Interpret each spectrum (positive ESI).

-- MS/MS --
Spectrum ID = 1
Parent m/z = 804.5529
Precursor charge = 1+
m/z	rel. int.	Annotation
104.1048	22
124.9998	32
168.0759	36
184.0749	999
185.0792	58
186.0785	30
360.1801	24
494.3295	24
564.4746	25
603.5404	25
618.5447	43	C39H72NO4+
744.4645	31
787.5961	20
800.6340	41
801.5848	24
802.7072	28
804.5493	76	C46H79NO8P+ (precursor)
Annotation: phosphatidylcholine; PC 38:7; C46H78NO8P; [M+H]+. RT = 603 s

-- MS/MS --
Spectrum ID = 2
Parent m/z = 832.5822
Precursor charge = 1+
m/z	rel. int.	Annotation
124.9963	44
146.9855	48	C4H4O4P+
168.0751	68
182.1629	48
184.0732	999	C5H15NO4P+
185.0774	64
411.1372	53
416.1771	53
551.3543	57
564.2523	46
577.5116	43
646.4904	44
828.6927	32
829.6455	40
830.4285	32
830.5016	50
830.5864	53
832.5829	84	C48H83NO8P+ (precursor)
Annotation: Likely formula C48H82NO8P ([M+H]+, ion C48H83NO8P+). Likely class: Glycerophospholipids. RT = 603 s

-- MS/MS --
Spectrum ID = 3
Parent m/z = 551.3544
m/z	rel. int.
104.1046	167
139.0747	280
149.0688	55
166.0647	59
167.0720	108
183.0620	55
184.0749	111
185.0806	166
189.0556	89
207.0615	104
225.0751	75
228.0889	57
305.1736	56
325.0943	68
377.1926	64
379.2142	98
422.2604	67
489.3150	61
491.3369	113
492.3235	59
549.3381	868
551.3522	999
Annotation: Not annotated. RT = 605 s

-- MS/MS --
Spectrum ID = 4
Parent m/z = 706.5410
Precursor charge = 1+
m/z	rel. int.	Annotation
123.0815	79	C8H11O+
125.0004	69	C2H6O4P+
135.1209	69
184.0755	999	C12H10NO+
185.0726	163
247.2386	64
255.1542	56
339.3002	73
381.2955	65
400.2497	122	C17H39NO7P+
463.3047	55
465.3100	72
522.4540	81	C32H60NO4+
562.5232	97	C36H68NO3+
563.5042	223	C36H67O4+
564.5093	204	C32H71NO4P+
565.5021	56
678.5165	55
698.7602	77
703.4772	114
704.5236	122
706.5369	411	C38H77NO8P+ (precursor)
Annotation: Level 3: PC 30:0 | C38H76NO8P | [M+H]+. RT = 608 s

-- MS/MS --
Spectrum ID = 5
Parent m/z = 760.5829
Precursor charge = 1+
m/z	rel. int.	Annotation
68.0838	53
112.8623	51
149.0630	53
168.0789	136	C5H15NO3P+
184.0744	999	C5H15NO4P+
186.0778	78
207.0475	55
244.1523	53
265.1024	62
486.3501	78
578.4968	52
582.4935	61
624.5046	73
647.3804	64
647.4471	110
648.4465	67
756.5761	68
757.4890	74
757.5635	53
758.5083	80
758.5817	94
760.5808	345	C42H83NO8P+ (precursor)
Annotation: Lipid: PC 34:1 (C42H82NO8P, [M+H]+). RT = 635 s

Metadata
Organism or sample type: Tunicata
MS platform: Bruker Maxis qTOF
Preparation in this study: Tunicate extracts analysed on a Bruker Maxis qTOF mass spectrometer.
Sample: method: Bruker Maxis qTOF; setting: South Africa marine collection; material: tunicate extract
Dataset: South African Tunicate Collection
